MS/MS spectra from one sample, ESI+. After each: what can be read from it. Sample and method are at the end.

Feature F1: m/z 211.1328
81.0701 | 52 = C6H9+ / 83.0493 | 30 / 91.0544 | 36 / 93.0700 | 126 = C7H9+ / 95.0492 | 536 = C6H7O+ / 95.0856 | 103 = C7H11+
99.0441 | 999 = C5H7O2+ / 105.0336 | 229 = C7H5O+ / 105.0699 | 66 = C8H9+ / 107.0856 | 86 = C8H11+ / 109.0649 | 314 = C7H9O+ / 109.1011 | 48 = C8H13+
111.0804 | 59 = C7H11O+ / 119.0857 | 54 = C9H11+ loss of C3H8O3 / 121.0649 | 65 = C8H9O+ loss of C4H10O2 / 121.1010 | 26 / 123.0804 | 90 / 133.0649 | 36
133.1013 | 143 / 135.0805 | 223 = C9H11O+ loss of C3H8O2 / 137.0600 | 36 / 147.0806 | 73 = C10H11O+ loss of C2H8O2 / 147.1168 | 56 = C11H15+ loss of CH2O2 + H2O / 149.0599 | 422 = C9H9O2+ loss of C3H10O
151.0755 | 106 = C9H11O2+ loss of C3H8O / 151.1119 | 150 = C10H15O+ loss of C2H4O2 / 153.0551 | 29 / 153.0911 | 184 = C9H13O2+ loss of C3H6O / 157.1017 | 38 / 165.0910 | 79 = C10H13O2+ loss of C2H6O
169.1224 | 258 = C10H17O2+ loss of C2H2O / 175.0755 | 48 / 175.1118 | 219 = C12H15O+ loss of 2 H2O / 193.0852 | 103 / 193.1223 | 129 = C12H17O2+ loss of H2O / 211.1300 | 111
Annotation: Composition C12H19O3+; not identified further. Observed at 3.2 min.

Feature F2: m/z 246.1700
85.0285 | 125 = C4H5O2+ / 93.0700 | 50 = C7H9+ / 95.0492 | 581 = C6H7O+ / 95.0856 | 157 = C7H11+ / 97.0286 | 26 / 97.0649 | 27
99.0441 | 314 = C5H7O2+ / 107.0855 | 23 / 109.0650 | 93 = C7H9O+ / 109.1012 | 25 / 111.0807 | 24 / 113.0597 | 24
119.0855 | 43 = C9H11+ / 123.0804 | 108 / 125.0597 | 123 = C7H9O2+ / 133.1009 | 46 / 135.0804 | 51 = C9H11O+ / 137.0961 | 66 = C9H13O+
147.0803 | 45 = C10H11O+ loss of C2H13NO3 / 149.0963 | 22 / 151.0755 | 65 = C9H11O2+ loss of C3H13NO2 / 151.1118 | 70 = C10H15O+ loss of C2H9NO3 / 153.0911 | 491 = C9H13O2+ loss of C3H11NO2 / 155.1065 | 30
165.0911 | 358 = C10H13O2+ loss of C2H11NO2 / 169.0862 | 28 / 169.1223 | 104 = C10H17O2+ loss of C2H7NO2 / 175.1118 | 113 = C12H15O+ loss of H9NO3 / 183.1017 | 999 = C10H15O3+ loss of C2H9NO / 187.0963 | 25
193.0859 | 143 / 193.1225 | 157 = C12H17O2+ loss of 2 H2O + NH3 / 211.0970 | 182 / 211.1328 | 229 = C12H19O3+ loss of H2O + NH3 / 229.1078 | 70 / 246.1706 | 154 = precursor
Annotation: Composition C12H24NO4+; not identified further. Observed at 3.2 min.

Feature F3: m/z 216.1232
93.0700 | 28 / 95.0492 | 271 = C6H7O+ / 96.0524 | 24 / 99.0441 | 51 = C5H7O2+ / 111.0805 | 21 / 121.0648 | 20
135.0805 | 25 / 139.0753 | 47 = C8H11O2+ loss of C2H7NO2 / 141.0546 | 999 = C7H9O3+ loss of C3H9NO / 153.0911 | 28 / 163.0754 | 36 / 180.1101 | 27
181.0859 | 141 = C10H13O3+ loss of H2O + NH3 / 199.0965 | 93 = C10H15O4+ loss of NH3
Annotation: Ion C10H18NO4+, likely [M+NH4]+ of C10H14O4; structure open. Observed at 3.2 min.

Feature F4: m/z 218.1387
93.0698 | 22 / 95.0854 | 33 / 99.0440 | 314 = C5H7O2+ / 119.0854 | 29 / 123.0803 | 75 / 125.0596 | 45 = C7H9O2+ loss of C3H11NO2
127.0752 | 74 = C7H11O2+ loss of C3H9NO2 / 137.0960 | 77 = C9H13O+ loss of CH7NO3 / 141.0909 | 54 = C8H13O2+ loss of C2H7NO2 / 147.0803 | 31 / 155.1066 | 147 = C9H15O2+ loss of CH5NO2 / 165.0909 | 273 = C10H13O2+ loss of 2 H2O + NH3
183.1014 | 999 = C10H15O3+ loss of H2O + NH3
Annotation: Composition C10H20NO4+; not identified further. Observed at 3.2 min.

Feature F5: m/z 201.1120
81.0700 | 59 = C6H9+ / 85.0649 | 22 / 93.0699 | 70 = C7H9+ / 95.0492 | 35 / 95.0855 | 122 = C7H11+ / 97.0648 | 63 = C6H9O+
99.0440 | 999 = C5H7O2+ / 109.0648 | 32 / 109.1012 | 65 = C8H13+ loss of C2H4O4 / 119.0855 | 81 = C9H11+ loss of CH6O4 / 123.0804 | 172 / 125.0597 | 150 = C7H9O2+ loss of C3H8O2
127.0753 | 217 = C7H11O2+ loss of C3H6O2 / 137.0961 | 224 = C9H13O+ loss of CH2O2 + H2O / 141.0910 | 144 = C8H13O2+ loss of C2H4O2 / 147.0804 | 74 = C10H11O+ loss of 3 H2O / 155.1067 | 296 = C9H15O2+ loss of CH2O2 / 165.0910 | 327 = C10H13O2+ loss of 2 H2O
183.1016 | 615 = C10H15O3+ loss of H2O
Annotation: Composition C10H17O4+; not identified further. Observed at 3.3 min.

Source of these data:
Source given for the study: environmental samples
Acquired on: Q Exactive
Study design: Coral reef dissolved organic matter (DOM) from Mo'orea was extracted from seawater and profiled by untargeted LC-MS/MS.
Method: Q Exactive LC-MS/MS, PPL extract
Setting: coral reef, Mo'orea
Material: seawater DOM (PPL extract)
Project: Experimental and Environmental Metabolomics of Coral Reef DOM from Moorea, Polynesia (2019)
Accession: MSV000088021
